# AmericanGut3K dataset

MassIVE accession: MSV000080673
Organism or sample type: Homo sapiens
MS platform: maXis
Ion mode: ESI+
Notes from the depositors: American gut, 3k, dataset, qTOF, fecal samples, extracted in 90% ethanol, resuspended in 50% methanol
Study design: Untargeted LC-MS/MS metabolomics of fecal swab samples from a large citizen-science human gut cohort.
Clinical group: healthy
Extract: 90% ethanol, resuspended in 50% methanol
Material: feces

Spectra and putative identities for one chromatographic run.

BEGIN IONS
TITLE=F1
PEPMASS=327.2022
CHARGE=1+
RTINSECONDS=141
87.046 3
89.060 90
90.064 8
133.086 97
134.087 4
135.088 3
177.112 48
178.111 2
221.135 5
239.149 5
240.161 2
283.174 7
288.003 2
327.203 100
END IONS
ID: heptaethylene glycol, OCCOCCOCCOCCOCCOCCOCCO; C14H30O8, [M+H]+. No standard was run. Likely class: Organooxygen compounds. Estimated probability 0.96.
Ranked candidates for C14H30O8 [M+H]+: heptaethylene glycol, OCCOCCOCCOCCOCCOCCOCCO: 0.96; something else: 0.04
Peaks: 89.060 C4H9O2+; 177.112 C8H17O4+ (loss of C6H14O4); 239.149 C10H23O6+ (loss of C4H8O2); 283.174 C12H27O7+ (loss of C2H4O); 327.203 precursor

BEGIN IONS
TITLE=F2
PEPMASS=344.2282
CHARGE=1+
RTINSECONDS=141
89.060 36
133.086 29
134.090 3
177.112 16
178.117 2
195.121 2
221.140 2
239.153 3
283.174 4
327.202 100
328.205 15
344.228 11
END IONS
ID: heptaethylene glycol, OCCOCCOCCOCCOCCOCCOCCO; C14H30O8, [M+NH4]+. No standard was run. Likely class: Organooxygen compounds. Estimated probability 0.97.
Ranked candidates for C14H30O8 [M+NH4]+: heptaethylene glycol, OCCOCCOCCOCCOCCOCCOCCO: 0.97; something else: 0.03
Peaks: 89.060 C4H9O2+; 177.112 C8H17O4+ (loss of C6H17NO4); 283.174 C12H27O7+ (loss of C2H7NO); 327.202 C14H31O8+ (loss of NH3); 344.228 precursor

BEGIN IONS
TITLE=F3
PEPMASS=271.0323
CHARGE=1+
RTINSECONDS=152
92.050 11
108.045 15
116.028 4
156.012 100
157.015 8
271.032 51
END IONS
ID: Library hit: sulfamethizole; C9H10N4O2S2; [M+H]+; Cc1nnc(NS(=O)(=O)c2ccc(N)cc2)s1. (Benzenoids > Benzene and substituted derivatives).
Peaks: 92.050 C6H6N+ (loss of C3H5N3O2S2); 108.045 C6H6NO+ (loss of C3H5N3OS2); 116.028 C3H6N3S+ (loss of C6H5NO2S); 156.012 C6H6NO2S+ (loss of C3H5N3S); 271.032 precursor

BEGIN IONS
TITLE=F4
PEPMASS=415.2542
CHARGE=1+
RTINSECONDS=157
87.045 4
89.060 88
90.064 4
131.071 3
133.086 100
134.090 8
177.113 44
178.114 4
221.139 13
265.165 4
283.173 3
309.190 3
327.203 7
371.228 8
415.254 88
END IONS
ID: [M+H]+ of Nonaethylene glycol (C18H38O10); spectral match. OCCOCCOCCOCCOCCOCCOCCOCCOCCO. Compound class: Organic oxygen compounds / Organooxygen compounds.
Peaks: 87.045 C4H7O2+; 89.060 C4H9O2+; 265.165 C12H25O6+ (loss of C6H14O4); 283.173 C12H27O7+ (loss of C6H12O3); 309.190 C14H29O7+ (loss of C4H10O3); 327.203 C14H31O8+ (loss of C4H8O2); 371.228 C16H35O9+ (loss of C2H4O); 415.254 precursor

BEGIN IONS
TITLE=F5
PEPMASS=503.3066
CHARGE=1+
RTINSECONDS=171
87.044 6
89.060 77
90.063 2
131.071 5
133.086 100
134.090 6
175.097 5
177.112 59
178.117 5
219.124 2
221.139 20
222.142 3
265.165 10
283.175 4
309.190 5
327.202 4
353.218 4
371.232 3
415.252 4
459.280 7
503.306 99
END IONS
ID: Level 2: undecaethylene glycol | C22H46O12 | [M+H]+ | C(COCCOCCOCCOCCO)OCCOCCOCCOCCOCCOCCO. Class: Organooxygen compounds.
Peaks: 87.044 C4H7O2+; 89.060 C4H9O2+; 131.071 C6H11O3+; 175.097 C8H15O4+; 177.112 C8H17O4+; 221.139 C10H21O5+; 265.165 C12H25O6+; 283.175 C12H27O7+; 327.202 C14H31O8+ (loss of C8H16O4); 503.306 precursor

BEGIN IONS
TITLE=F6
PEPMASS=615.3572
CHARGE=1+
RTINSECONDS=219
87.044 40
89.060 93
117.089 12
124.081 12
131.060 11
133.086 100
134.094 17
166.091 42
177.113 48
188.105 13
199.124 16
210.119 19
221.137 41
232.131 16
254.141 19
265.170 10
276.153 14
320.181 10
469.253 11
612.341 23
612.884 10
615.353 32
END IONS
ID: Composition C28H55O14+; not identified further. Another ion of the same compound would help confirm this. Estimated probability 0.93.
Peaks: 87.044 C4H7O2+; 89.060 C4H9O2+; 221.137 C10H21O5+; 615.353 precursor

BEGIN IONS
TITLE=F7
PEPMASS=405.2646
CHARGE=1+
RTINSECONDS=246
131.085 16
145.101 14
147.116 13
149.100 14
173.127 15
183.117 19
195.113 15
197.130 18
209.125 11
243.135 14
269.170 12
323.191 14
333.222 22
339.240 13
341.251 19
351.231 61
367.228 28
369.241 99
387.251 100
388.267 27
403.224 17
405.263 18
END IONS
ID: Composition C24H37O5+; not identified further. Likely class: Steroids and steroid derivatives. Estimated probability 1.00.
Peaks: 131.085 C10H11+; 145.101 C11H13+; 147.116 C11H15+; 183.117 C14H15+; 333.222 C24H29O+ (loss of H8O4); 351.231 C24H31O2+ (loss of 3 H2O); 369.241 C24H33O3+ (loss of 2 H2O); 387.251 C24H35O4+ (loss of H2O); 405.263 precursor

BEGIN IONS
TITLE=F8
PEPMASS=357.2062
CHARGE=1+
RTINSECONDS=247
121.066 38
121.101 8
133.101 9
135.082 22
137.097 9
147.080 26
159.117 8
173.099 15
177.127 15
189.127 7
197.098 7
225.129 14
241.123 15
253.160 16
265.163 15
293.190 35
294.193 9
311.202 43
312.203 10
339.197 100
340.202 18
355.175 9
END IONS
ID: Ion C22H29O4+, likely [M+H]+ of C22H28O4; structure open. Likely class: Steroids and steroid derivatives. Estimated probability 0.95.
Ranked candidates for C22H28O4 [M+H]+: CC(C(=O)O)C1CCC2C3CCC4=CC(=O)C=CC4(C)C3C(=O)CC12C: 0.08; CC1CC2C3CCC4=CC(=O)C=CC4(C)C3CCC2(C)C1C(=O)C(=O)O: 0.05; CC(C(=O)O)C1CCC2C3CCC4=CC(=O)C=CC4(C)C3CC(=O)C12C (in silico): 0.05; CC1CC2C3CCC4=CC(=O)C=CC4(C)C34OC4CC2(C)C1C(=O)CO: 0.04; something else: 0.78
Peaks: 121.101 C9H13+; 147.080 C10H11O+; 159.117 C12H15+ (loss of C10H14O4); 177.127 C12H17O+ (loss of C10H12O3); 189.127 C13H17O+ (loss of C9H12O3); 253.160 C18H21O+ (loss of C4H8O3); 293.190 C21H25O+ (loss of CH2O2 + H2O); 311.202 C21H27O2+ (loss of CH2O2); 339.197 C22H27O3+ (loss of H2O)

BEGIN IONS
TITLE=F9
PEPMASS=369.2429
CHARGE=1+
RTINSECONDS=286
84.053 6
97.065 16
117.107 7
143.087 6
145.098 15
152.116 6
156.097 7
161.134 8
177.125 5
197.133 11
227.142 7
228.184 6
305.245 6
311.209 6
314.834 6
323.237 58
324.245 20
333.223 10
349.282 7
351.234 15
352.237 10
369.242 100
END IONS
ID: Composition C24H33O3+; not identified further. Estimated probability 0.93.
Peaks: 97.065 C6H9O+; 197.133 C15H17+ (loss of C9H16O3); 227.142 C16H19O+ (loss of C8H14O2); 323.237 C23H31O+ (loss of CH2O2); 324.245 C23H32O+•; 352.237 C24H32O2+•; 369.242 precursor

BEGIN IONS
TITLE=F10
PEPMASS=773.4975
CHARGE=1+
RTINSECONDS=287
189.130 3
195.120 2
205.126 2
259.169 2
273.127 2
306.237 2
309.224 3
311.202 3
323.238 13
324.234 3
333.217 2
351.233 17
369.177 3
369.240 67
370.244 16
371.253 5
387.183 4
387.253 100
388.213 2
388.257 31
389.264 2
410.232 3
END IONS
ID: Composition C48H69O8+; not identified further. Likely class: Steroids and steroid derivatives. Estimated probability 0.93.
Peaks: 323.238 C23H31O+; 369.240 C24H33O3+; 387.253 C24H35O4+

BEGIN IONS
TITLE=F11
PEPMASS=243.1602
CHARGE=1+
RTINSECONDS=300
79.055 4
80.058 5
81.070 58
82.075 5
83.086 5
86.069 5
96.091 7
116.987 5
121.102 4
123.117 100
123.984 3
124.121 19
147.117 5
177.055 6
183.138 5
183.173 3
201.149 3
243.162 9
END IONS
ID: Ion C13H23O4+, likely [M+H]+ of C13H22O4; structure open. Estimated probability 0.91.
Peaks: 79.055 C6H7+ (loss of C7H16O4); 81.070 C6H9+ (loss of C7H14O4); 83.086 C6H11+ (loss of C7H12O4); 123.117 C9H15+ (loss of C4H8O4); 147.117 C11H15+ (loss of C2H8O4); 183.138 C11H19O2+ (loss of C2H4O2)

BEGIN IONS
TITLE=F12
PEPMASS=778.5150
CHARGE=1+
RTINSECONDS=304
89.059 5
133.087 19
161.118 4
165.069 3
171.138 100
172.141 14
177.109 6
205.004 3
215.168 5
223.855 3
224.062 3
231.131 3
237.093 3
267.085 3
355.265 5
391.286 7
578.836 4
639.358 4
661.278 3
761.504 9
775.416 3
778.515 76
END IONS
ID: Composition C36H76NO16+; not identified further. Another ion of the same compound would help confirm this. Estimated probability 0.94.
Peaks: 89.059 C4H9O2+; 171.138 C10H19O2+; 778.515 precursor

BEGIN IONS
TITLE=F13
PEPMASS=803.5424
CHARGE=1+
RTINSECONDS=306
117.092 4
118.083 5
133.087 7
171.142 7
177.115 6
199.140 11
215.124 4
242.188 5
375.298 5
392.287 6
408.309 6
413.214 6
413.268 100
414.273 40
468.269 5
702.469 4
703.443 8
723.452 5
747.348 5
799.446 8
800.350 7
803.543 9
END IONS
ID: Composition C48H76NaO8+; not identified further. Likely class: Steroids and steroid derivatives. Estimated probability 0.99.
Peaks: 117.092 C6H13O2+; 215.124 C9H20NaO4+; 803.543 precursor

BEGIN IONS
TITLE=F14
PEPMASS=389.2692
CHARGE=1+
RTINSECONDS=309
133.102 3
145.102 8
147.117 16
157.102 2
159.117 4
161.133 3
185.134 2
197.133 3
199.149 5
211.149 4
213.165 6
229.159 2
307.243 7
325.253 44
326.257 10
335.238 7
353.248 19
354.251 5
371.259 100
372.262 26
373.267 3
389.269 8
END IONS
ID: Composition C24H37O4+; not identified further. Likely class: Steroids and steroid derivatives. Estimated probability 1.00.
Peaks: 145.102 C11H13+; 147.117 C11H15+; 307.243 C23H31+ (loss of CH6O4); 325.253 C23H33O+ (loss of CH2O2 + H2O); 335.238 C24H31O+ (loss of 3 H2O); 353.248 C24H33O2+ (loss of 2 H2O); 371.259 C24H35O3+ (loss of H2O); 389.269 precursor

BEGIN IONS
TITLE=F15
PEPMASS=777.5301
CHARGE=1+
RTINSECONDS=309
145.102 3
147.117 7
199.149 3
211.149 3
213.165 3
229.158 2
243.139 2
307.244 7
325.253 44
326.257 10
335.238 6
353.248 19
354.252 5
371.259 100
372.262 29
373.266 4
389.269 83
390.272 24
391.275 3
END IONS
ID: Composition C48H73O8+; not identified further. Likely class: Steroids and steroid derivatives. Estimated probability 1.00.
Peaks: 147.117 C11H15+; 325.253 C23H33O+; 335.238 C24H31O+; 353.248 C24H33O2+; 371.259 C24H35O3+; 389.269 C24H37O4+

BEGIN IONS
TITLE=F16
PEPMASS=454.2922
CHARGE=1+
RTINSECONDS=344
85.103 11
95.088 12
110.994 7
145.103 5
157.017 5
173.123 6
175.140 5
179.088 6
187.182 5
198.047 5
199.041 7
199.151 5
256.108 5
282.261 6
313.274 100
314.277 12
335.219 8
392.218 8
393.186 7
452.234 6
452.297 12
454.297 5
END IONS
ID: Fragments are those of a lysophosphatidylethanolamine. Mass fits LPE 16:0, C21H44NO7P, as [M+H]+.
Peaks: 313.274 C19H37O3+ (loss of C2H8NO4P); 392.218 C18H35NO6P+ (loss of C3H10O); 454.297 precursor

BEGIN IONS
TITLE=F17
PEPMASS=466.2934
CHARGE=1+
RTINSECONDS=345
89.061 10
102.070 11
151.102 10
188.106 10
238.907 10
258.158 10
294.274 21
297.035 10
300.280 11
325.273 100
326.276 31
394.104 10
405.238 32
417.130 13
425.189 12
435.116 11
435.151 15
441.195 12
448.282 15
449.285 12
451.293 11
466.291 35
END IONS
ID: LPE 17:1, C22H44NO7P, [M+H]+; lysophosphatidylethanolamine by its class-specific fragments.
Peaks: 188.106 C12H14NO+; 325.273 C20H37O3+ (loss of C2H8NO4P); 405.238 C20H38O6P+ (loss of C2H7NO); 448.282 C22H43NO6P+ (loss of H2O); 466.291 precursor

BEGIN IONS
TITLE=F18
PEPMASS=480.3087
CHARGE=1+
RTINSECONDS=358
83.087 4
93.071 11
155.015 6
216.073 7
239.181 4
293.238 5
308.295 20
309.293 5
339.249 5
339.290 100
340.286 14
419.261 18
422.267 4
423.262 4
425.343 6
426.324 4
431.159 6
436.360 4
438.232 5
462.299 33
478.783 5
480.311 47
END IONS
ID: [M+H]+ of LPE 18:1, C23H46NO7P (rule-based lipid annotation).
Peaks: 308.295 C20H38NO+ (loss of C3H9O6P); 339.290 C21H39O3+ (loss of C2H8NO4P); 340.286 C20H38NO3+ (loss of C3H9O4P); 422.267 C20H41NO6P+ (loss of C3H6O); 462.299 C23H45NO6P+ (loss of H2O); 480.311 precursor

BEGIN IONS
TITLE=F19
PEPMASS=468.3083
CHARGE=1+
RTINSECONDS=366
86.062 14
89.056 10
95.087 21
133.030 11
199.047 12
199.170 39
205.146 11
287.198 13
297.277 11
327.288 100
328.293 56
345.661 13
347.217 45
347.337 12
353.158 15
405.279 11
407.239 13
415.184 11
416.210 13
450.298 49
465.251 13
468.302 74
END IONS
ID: Fragments are those of a lysophosphatidylethanolamine. Mass fits LPE 17:0, C22H46NO7P, as [M+H]+.
Peaks: 205.146 C13H19NO+•; 297.277 C19H37O2+ (loss of C3H10NO5P); 327.288 C20H39O3+ (loss of C2H8NO4P); 450.298 C22H45NO6P+ (loss of H2O)

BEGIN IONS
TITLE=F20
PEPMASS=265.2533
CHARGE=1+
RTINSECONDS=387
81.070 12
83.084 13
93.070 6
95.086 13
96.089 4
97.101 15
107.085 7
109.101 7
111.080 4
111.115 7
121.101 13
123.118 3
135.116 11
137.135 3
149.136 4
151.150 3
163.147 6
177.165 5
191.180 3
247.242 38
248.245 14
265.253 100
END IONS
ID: Composition C18H33O+; not identified further. Estimated probability 1.00.
Peaks: 81.070 C6H9+ (loss of C12H24O); 93.070 C7H9+ (loss of C11H24O); 95.086 C7H11+ (loss of C11H22O); 97.101 C7H13+ (loss of C11H20O); 107.085 C8H11+ (loss of C10H22O); 109.101 C8H13+ (loss of C10H20O); 111.080 C7H11O+ (loss of C11H22); 121.101 C9H13+ (loss of C9H20O); 135.116 C10H15+ (loss of C8H18O); 163.147 C12H19+ (loss of C6H14O); 247.242 C18H31+ (loss of H2O); 265.253 precursor
